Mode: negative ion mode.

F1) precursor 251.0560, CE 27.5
(85.0295,13) (C4H5O2-)
(121.0295,100) (C7H5O2-)
(122.0333,3)
(129.0194,3)
Annotation: Likely formula C12H12O6 ([M-H]-, ion C12H11O6-).
Structure candidates for C12H12O6 [M-H]-, most likely first: 2-benzoyloxy-3-methylbutanedioic acid, CC(C(=O)O)C(OC(=O)c1ccccc1)C(=O)O: 14%; something else: 86%

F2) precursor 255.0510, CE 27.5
(58.0058,6)
(59.0138,10) (C2H3O2- acetate or sugar cross-ring ion)
(72.9931,64) (C2HO3-)
(75.0087,4) (C2H3O3-)
(93.0346,15) (C6H5O- (piece *c1ccc(O)cc1))
(99.0091,7) (C4H3O3-)
(107.0503,17) (C7H7O- (piece *Cc1ccc(O)cc1))
(119.0501,5) (C8H7O-)
(121.0293,6) (C7H5O2-)
(123.0449,3) (C7H7O2-)
(133.0295,12) (C8H5O2-)
(135.0453,7) (C8H7O2-)
(147.0454,6) (C9H7O2-)
(149.0606,13) (C9H9O2-)
(158.0457,7)
(163.0400,6) (C9H7O3- (C2H4O4 lost))
(165.0556,100) (C9H9O3- (C2H2O4 lost))
(166.0587,5)
(179.0349,32) (C9H7O4- (piece *C(O)(Cc1ccc(O)cc1)C(=O)O))
(193.0505,26) (C10H9O4- (CH2O3 lost))
(211.0615,5)
(255.0510,76) (precursor)
Annotation: [M-H]- of Piscidic Acid (C11H12O7); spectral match. O=C(O)C(O)C(O)(Cc1ccc(O)cc1)C(=O)O A positional isomer or stereoisomer could give the same spectrum.

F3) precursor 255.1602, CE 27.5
(193.1597,25) (C13H21O- (CH2O3 lost))
(194.1630,2)
(209.1547,1)
(211.1703,100) (C13H23O2- (CO2 lost))
(212.1739,6)
(237.1495,3)
(255.1601,28) (precursor)
Annotation: Likely formula C14H24O4 ([M-H]-, ion C14H23O4-).

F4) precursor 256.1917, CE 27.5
(74.0247,100) (C2H4NO2-)
(84.0455,1)
(212.2020,4) (C13H26NO- (CO2 lost))
(256.1918,37) (precursor)
Annotation: N-Lauroylglycine, CCCCCCCCCCCC(=O)NCC(=O)O or a close isomer (C14H27NO3, [M-H]-). Likely class: Carboxylic acids and derivatives.
Structure candidates for C14H27NO3 [M-H]-, most likely first: N-Lauroylglycine, CCCCCCCCCCCC(=O)NCC(=O)O: 94%; something else: 6%

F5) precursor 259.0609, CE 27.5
(83.0139,8) (C4H3O2-)
(109.0295,20) (C6H5O2-)
(119.0502,5) (C8H7O-)
(121.0295,23) (C7H5O2-)
(124.0166,25) (C6H4O3-•)
(125.0245,44) (C6H5O3-)
(137.0244,51) (C7H5O3-)
(147.0452,18) (C9H7O2-)
(148.0532,7) (C9H8O2-•)
(149.0244,7) (C8H5O3-)
(149.0609,8)
(150.0322,23) (C8H6O3-•)
(172.0531,10) (C11H8O2-•)
(173.0606,23) (C11H9O2- (C3H2O3 lost))
(174.0322,10) (C10H6O3-•)
(175.0399,71) (C10H7O3- (C4H4O2 lost))
(189.0556,27) (C11H9O3- (C3H2O2 lost))
(191.0713,16)
(215.0708,15) (C13H11O3- (CO2 lost))
(217.0504,17) (C12H9O4- (C2H2O lost))
(241.0504,6) (C14H9O4- (H2O lost))
(259.0609,100) (precursor)
Annotation: Ion formula C14H11O5-; adduct and structure open.

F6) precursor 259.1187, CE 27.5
(59.0138,18) (C2H3O2-)
(127.1131,1)
(137.0971,7) (C9H13O-)
(155.1078,100) (C9H15O2-)
(156.1107,4)
(171.1027,23) (C9H15O3- (C3H4O3 lost))
(181.0864,1)
(197.1186,1)
(199.0976,29) (C10H15O4- (C2H4O2 lost))
(200.1013,1)
(215.1288,3)
(217.1080,84) (C10H17O5- (C2H2O lost))
(218.1109,3)
(259.1186,12) (precursor)
Annotation: Ion formula C12H19O6-; adduct and structure open.

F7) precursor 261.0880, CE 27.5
(59.0138,3)
(70.0298,10) (C3H4NO-)
(72.0455,5) (C3H6NO-)
(74.0247,100) (C2H4NO2-)
(75.0282,1)
(98.0248,25) (C4H4NO2-)
(116.0354,52) (C4H6NO3-)
(128.0354,7) (C5H6NO3-)
(132.0456,33) (C8H6NO-)
(144.0455,7) (C9H6NO-)
(201.0673,12) (C11H9N2O2- (C2H4O2 lost))
(217.0985,1)
(219.0776,3)
(261.0879,22) (precursor)
Annotation: Ion formula C13H13N2O4-; adduct and structure open.

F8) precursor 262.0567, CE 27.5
(57.0345,4)
(69.0345,5) (C4H5O-)
(70.0298,9) (C3H4NO-)
(71.0139,5) (C3H3O2-)
(72.9930,6) (C2HO3-)
(85.0295,68) (C4H5O2-)
(87.0452,7) (C4H7O2-)
(96.0455,100) (C5H6NO-)
(97.0294,8) (C5H5O2-)
(98.0246,4) (C4H4NO2-)
(99.0089,6) (C4H3O3-)
(112.0402,4) (C5H6NO2-)
(128.0353,6) (C5H6NO3-)
(129.0193,16) (C5H5O4-)
(140.0354,4) (C6H6NO3-)
(141.0192,5) (C6H5O4-)
(142.0146,46) (C5H4NO4-)
(158.0457,16) (C6H8NO4-)
(159.0307,5) (C6H7O5-)
(172.0254,7) (C6H6NO5- (C3H6O3 lost))
(202.0356,6) (C7H8NO6- (C2H4O2 lost))
(262.0554,8) (precursor)
Annotation: Likely formula C9H13NO8 ([M-H]-, ion C9H12NO8-).
Structure candidates for C9H13NO8 [M-H]-, most likely first: Ascorbalamic acid, O=C(O)C1CC(O)(C2(O)OCC(O)C2O)C(=O)N1: 27%; O=C1NC(=O)C(C2OC(CO)C(O)C(O)C2O)O1: 5%; something else: 68%

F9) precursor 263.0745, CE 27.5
(59.0137,1)
(71.0502,1)
(79.9572,5)
(83.0139,1)
(85.0295,1)
(96.9596,1)
(121.0660,1)
(123.0449,1)
(137.0606,1)
(163.0765,1)
(166.0277,1)
(169.0656,3) (C12H9O- (C2H6O2S lost))
(187.0388,1)
(190.9986,1)
(191.0335,1)
(199.1129,6) (C14H15O- (O2S lost))
(219.1017,1)
(220.0016,5)
(233.0276,35) (C12H9O3S- (C2H6 lost))
(234.0351,9) (C12H10O3S-•)
(235.0393,1)
(263.0742,100) (precursor)
Annotation: Likely formula C14H16O3S ([M-H]-, ion C14H15O3S-).
Structure candidates for C14H16O3S [M-H]-, most likely first: 4-butan-2-ylnaphthalene-1-sulfonic acid, CCC(C)c1ccc(S(=O)(=O)O)c2ccccc12: 22%; 6-butan-2-ylnaphthalene-2-sulfonic acid, CCC(C)c1ccc2cc(S(=O)(=O)O)ccc2c1: 8%; 5-butan-2-ylnaphthalene-1-sulfonic acid, CCC(C)c1cccc2c(S(=O)(=O)O)cccc12: 4%; 8-butan-2-ylnaphthalene-2-sulfonic acid, CCC(C)c1cccc2ccc(S(=O)(=O)O)cc12: 3%; something else: 63%

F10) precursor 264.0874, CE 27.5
(70.0297,16) (C3H4NO-)
(71.0137,4)
(91.0554,6) (C7H7-)
(96.9931,6) (C4HO3-)
(101.8723,1)
(114.0196,100) (C4H4NO3-)
(115.0228,2)
(117.0346,6) (C8H5O-)
(129.0196,2)
(134.0610,26) (C8H8NO-)
(135.0648,1)
(146.0456,4)
(146.0607,3)
(160.0765,3)
(188.0717,5) (C11H10NO2- (C2H4O3 lost))
(232.0611,10) (C12H10NO4- (CH4O lost))
Annotation: Likely formula C13H15NO5 ([M-H]-, ion C13H14NO5-). Likely class: Carboxylic acids and derivatives.
Structure candidates for C13H15NO5 [M-H]-, most likely first: 4-methoxy-4-oxo-2-[(2-phenylacetyl)amino]butanoic acid, COC(=O)CC(NC(=O)Cc1ccccc1)C(=O)O: 26%; COC(=O)C(CC(=O)O)NC(=O)Cc1ccccc1 (in silico): 7%; something else: 67%

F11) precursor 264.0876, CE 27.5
(69.9225,1)
(84.0454,1)
(91.0554,3)
(102.0561,64) (C4H8NO2-)
(103.0595,1)
(128.0354,58) (C5H6NO3-)
(129.0389,1)
(135.0450,4)
(146.0459,100) (C5H8NO4- (piece *NC(CCC(=O)O)C(=O)O))
(147.0499,2)
(220.0977,1)
(246.0769,1)
(264.0876,15) (precursor)
Annotation: [M-H]- of C13H15NO5: N-Phenylacetylglutamic acid, O=C(O)CCC(NC(=O)Cc1ccccc1)C(=O)O. Likely class: Carboxylic acids and derivatives.
Structure candidates for C13H15NO5 [M-H]-, most likely first: N-Phenylacetylglutamic acid, O=C(O)CCC(NC(=O)Cc1ccccc1)C(=O)O: 93%; something else: 7%

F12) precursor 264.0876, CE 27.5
(91.0555,3)
(102.0561,64) (C4H8NO2-)
(103.0595,1)
(128.0354,57) (C5H6NO3-)
(129.0383,1)
(135.0450,3)
(146.0459,100) (C5H8NO4- (piece *NC(CCC(=O)O)C(=O)O))
(147.0491,2)
(220.0976,1)
(246.0770,1)
(264.0874,16) (precursor)
Annotation: [M-H]- of C13H15NO5: N-Phenylacetylglutamic acid, O=C(O)CCC(NC(=O)Cc1ccccc1)C(=O)O.
Structure candidates for C13H15NO5 [M-H]-, most likely first: N-Phenylacetylglutamic acid, O=C(O)CCC(NC(=O)Cc1ccccc1)C(=O)O: 93%; something else: 7%

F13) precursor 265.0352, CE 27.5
(106.0425,2)
(121.0292,3)
(132.0299,2)
(133.0296,6) (C8H5O2-)
(134.0374,100) (C8H6O2-•)
(135.0401,3)
(137.0244,15) (C7H5O3-)
(139.0402,5)
(149.0243,2)
(149.0609,24) (C9H9O2-)
(150.0318,2)
(161.0243,2)
(162.0322,7)
(165.0193,3)
(177.0557,4)
(178.0271,50) (C9H6O4-•)
(179.0308,2)
(193.0504,73) (C10H9O4- (C2O3 lost))
(194.0537,3)
(206.0220,20) (C10H6O5-•)
(221.0455,17) (C11H9O5- (CO2 lost))
(265.0346,5) (precursor)
Annotation: Likely formula C12H10O7 ([M-H]-, ion C12H9O7-).

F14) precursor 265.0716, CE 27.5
(57.0343,5) (C3H5O-)
(71.0138,6) (C3H3O2-)
(72.9928,14) (C2HO3-)
(73.0295,4)
(85.0295,63) (C4H5O2-)
(91.0553,88) (C7H7-)
(96.9603,8)
(101.0241,4) (C4H5O3-)
(111.0088,9) (C5H3O3-)
(114.0195,16)
(115.0231,9)
(124.0764,6)
(129.0193,23) (C5H5O4-)
(134.0607,4)
(135.0452,99) (C8H7O2-)
(135.0654,5)
(147.0298,100) (C5H7O5-)
(164.0111,6)
(165.0912,5)
(169.0139,4) (C7H5O5- (C6H8O lost))
(221.0818,7) (C12H13O4- (CO2 lost))
(265.0720,9) (precursor)
Annotation: Ion formula C13H13O6-; adduct and structure open.

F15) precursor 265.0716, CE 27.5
(57.0345,11) (C3H5O-)
(72.9931,13) (C2HO3-)
(85.0294,59) (C4H5O2-)
(91.0553,100) (C7H7-)
(95.0139,6) (C5H3O2-)
(96.9601,33)
(111.0088,5) (C5H3O3-)
(118.1495,5)
(129.0191,20) (C5H5O4-)
(135.0452,98) (C8H7O2-)
(147.0300,99) (C5H7O5-)
(164.0111,11)
(168.0065,5)
(220.2185,5)
(221.0814,13) (C12H13O4- (CO2 lost))
(246.9550,5)
(255.7704,6)
(265.0721,16) (precursor)
Annotation: Ion formula C13H13O6-; adduct and structure open.

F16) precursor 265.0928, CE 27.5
(57.0345,4) (C3H5O-)
(58.0058,2)
(59.0138,40) (C2H3O2-)
(71.0138,23) (C3H3O2-)
(72.9932,4) (C2HO3-)
(83.0138,1)
(85.0295,21) (C4H5O2-)
(87.0088,2) (C3H3O3-)
(88.0404,18)
(89.0244,23) (C3H5O3-)
(95.0137,2) (C5H3O2-)
(101.0244,14) (C4H5O3-)
(103.0401,33) (C4H7O3-)
(113.0246,8) (C5H5O3-)
(114.0194,1)
(115.0035,4) (C4H3O4-)
(119.0351,9) (C4H7O4-)
(123.0452,2) (C7H7O2-)
(132.0303,18)
(134.0371,2)
(247.0824,2) (C10H15O7- (H2O lost))
(265.0928,100) (precursor)
Annotation: Likely formula C10H18O8 ([M-H]-, ion C10H17O8-).
Structure candidates for C10H18O8 [M-H]-, most likely first: CC(C)(OC1OC(CO)C(O)C(O)C1O)C(=O)O: 23%; something else: 77%

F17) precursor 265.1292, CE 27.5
(59.0138,57) (C2H3O2-)
(71.0138,100) (C3H3O2-)
(73.0294,32) (C3H5O2-)
(83.0137,12) (C4H3O2-)
(85.0295,38) (C4H5O2-)
(88.0403,12)
(89.0245,16) (C3H5O3-)
(95.0140,9) (C5H3O2-)
(99.0088,14) (C4H3O3-)
(101.0244,77) (C4H5O3-)
(104.0354,11)
(113.0245,40) (C5H5O3-)
(130.0144,8)
(132.0302,15)
(135.0454,16) (C8H7O2-)
(159.0299,9)
(161.0252,9)
(161.0454,36) (C6H9O5-)
(175.0638,11)
(204.1023,10)
(248.1294,8)
(265.1289,18) (precursor)
Annotation: Likely formula C11H22O7 ([M-H]-, ion C11H21O7-).

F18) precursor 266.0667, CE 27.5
(59.0137,2)
(71.0138,8) (C3H3O2-)
(88.0404,100) (C3H6NO2-)
(104.0355,2)
(105.0192,1)
(107.0503,2)
(114.0198,5) (C4H4NO3-)
(115.0038,18) (C4H3O4-)
(123.0453,3)
(132.0303,100) (C4H6NO4-)
(133.0291,5) (C8H5O2-)
(135.0449,3)
(150.0561,5) (C8H8NO2-)
(151.0401,9) (C8H7O3-)
(161.0240,1)
(222.0765,5)
(248.0563,1)
(266.0667,26) (precursor)
Annotation: Likely formula C12H13NO6 ([M-H]-, ion C12H12NO6-). Likely class: Carboxylic acids and derivatives.
Structure candidates for C12H13NO6 [M-H]-, most likely first: 2-[[2-(4-hydroxyphenyl)acetyl]amino]butanedioic acid, O=C(O)CC(NC(=O)Cc1ccc(O)cc1)C(=O)O (in silico): 22%; something else: 78%

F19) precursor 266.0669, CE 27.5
(59.0137,2)
(71.0138,10) (C3H3O2-)
(88.0404,100) (C3H6NO2-)
(104.0353,6) (C3H6NO3-)
(107.0502,2)
(114.0198,6) (C4H4NO3-)
(115.0037,18) (C4H3O4-)
(123.0451,3)
(130.0144,4)
(132.0303,98) (C4H6NO4-)
(133.0292,6) (C8H5O2-)
(135.0453,6) (C8H7O2-)
(150.0563,4)
(151.0399,9) (C8H7O3-)
(161.0244,6) (C9H5O3-)
(204.1028,1)
(207.0411,1)
(222.0771,4)
(248.0576,2)
(248.1276,1)
(266.0669,29) (precursor)
Annotation: Likely formula C12H13NO6 ([M-H]-, ion C12H12NO6-). Likely class: Carboxylic acids and derivatives.
Structure candidates for C12H13NO6 [M-H]-, most likely first: 2-[[2-(4-hydroxyphenyl)acetyl]amino]butanedioic acid, O=C(O)CC(NC(=O)Cc1ccc(O)cc1)C(=O)O (in silico): 22%; something else: 78%

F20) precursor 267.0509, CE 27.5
(59.0138,79) (C2H3O2-)
(78.9589,10)
(96.9599,7)
(96.9695,22)
(105.0194,60) (C3H5O4-)
(108.0215,14) (C6H4O2-•)
(119.0502,10) (C8H7O-)
(121.0296,13) (C7H5O2-)
(123.0452,8) (C7H7O2-)
(133.0296,7) (C8H5O2-)
(135.0452,47) (C8H7O2-)
(136.0163,8)
(136.0532,15) (C8H8O2-•)
(151.0399,15) (C8H7O3-)
(151.0764,13) (C9H11O2-)
(161.0240,22) (C9H5O3-)
(163.0400,89) (C9H7O3-)
(164.0479,10) (C9H8O3-•)
(179.0348,17) (C9H7O4- (C3H4O3 lost))
(195.0662,100) (C10H11O4- (C2O3 lost))
(223.0610,58) (C11H11O5- (CO2 lost))
(267.0499,22) (precursor)
Annotation: Likely formula C12H12O7 ([M-H]-, ion C12H11O7-).

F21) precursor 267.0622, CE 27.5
(59.0138,1)
(68.9982,2)
(70.9843,1)
(96.9932,2)
(105.0194,1)
(108.0456,12) (C6H6NO-)
(109.0408,1)
(110.0251,1)
(120.0329,4)
(121.0409,11) (C6H5N2O-)
(123.0565,6) (C6H7N2O-)
(132.0303,1)
(133.0413,1)
(135.0564,7) (C7H7N2O-)
(148.0270,1)
(149.0356,4) (C7H5N2O2-)
(151.0507,2)
(179.0466,1)
(207.0410,100) (C9H7N2O4- (C2H4O2 lost))
(208.0444,4)
(267.0620,59) (precursor)
Annotation: Ion formula C11H11N2O6-; adduct and structure open.

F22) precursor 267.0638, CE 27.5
(59.0138,4)
(72.9931,1)
(78.9591,45) (O3P-)
(87.0088,2)
(91.0554,4)
(96.9696,100) (H2O4P-)
(105.0194,16) (C3H5O4-)
(112.9881,2)
(133.0294,1)
(135.0451,6) (C8H7O2-)
(149.0091,3)
(161.0245,6) (C9H5O3-)
(163.0397,1)
(179.0352,1)
(195.0663,2)
Annotation: Likely formula C9H17O7P ([M-H]-, ion C9H16O7P-).

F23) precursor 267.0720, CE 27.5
(57.0344,4) (C3H5O-)
(59.0138,31) (C2H3O2-)
(71.0138,42) (C3H3O2-)
(72.9931,6) (C2HO3-)
(75.0087,18) (C2H3O3-)
(78.9592,6)
(85.0295,36) (C4H5O2-)
(87.0087,21) (C3H3O3-)
(89.0245,15) (C3H5O3-)
(95.0135,6) (C5H3O2-)
(99.0089,8) (C4H3O3-)
(101.0242,4) (C4H5O3-)
(103.0038,3) (C3H3O4-)
(105.0193,3) (C3H5O4-)
(113.0245,44) (C5H5O3-)
(115.0038,2) (C4H3O4-)
(117.0190,2) (C4H5O4-)
(129.0192,3) (C5H5O4-)
(175.0242,2) (C6H7O6- (C3H8O3 lost))
(206.9547,5)
(249.0617,5) (C9H13O8- (H2O lost))
(267.0720,100) (precursor)
Annotation: Likely formula C9H16O9 ([M-H]-, ion C9H15O9-).
Structure candidates for C9H16O9 [M-H]-, most likely first: O=C(O)C1OC(OCC(O)CO)C(O)C(O)C1O (in silico): 6%; O=C(O)C1OC(C(O)C(O)CO)C(O)C(O)C1O: 5%; O=C(O)C1OC(OC(CO)CO)C(O)C(O)C1O (in silico): 4%; something else: 85%

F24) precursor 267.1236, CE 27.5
(57.0345,3)
(59.0138,100) (C2H3O2-)
(60.0171,1)
(71.0010,2)
(71.0503,3)
(79.9574,9)
(80.9652,2)
(83.0504,2)
(87.0089,3)
(96.9601,2)
(120.9967,1)
(140.9326,4)
(161.1338,3)
(163.1129,2)
(177.0925,1)
(207.1034,2)
(223.1340,45) (C13H19O3- (CO2 lost))
(224.1374,3)
(236.0962,9)
(267.1246,5) (precursor)
Annotation: Likely formula C14H20O5 ([M-H]-, ion C14H19O5-).

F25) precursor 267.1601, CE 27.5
(59.0137,3)
(71.0138,1)
(101.0243,1)
(121.0295,2)
(205.1596,13) (C14H21O- (CH2O3 lost))
(223.1703,100) (C14H23O2- (CO2 lost))
(224.1730,5)
(231.1392,1)
(249.1499,7) (C15H21O3- (H2O lost))
(267.1599,45) (precursor)
Annotation: Likely formula C15H24O4 ([M-H]-, ion C15H23O4-).

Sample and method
Study organism: Saraca dives
Instrument: Q Exactive
Title: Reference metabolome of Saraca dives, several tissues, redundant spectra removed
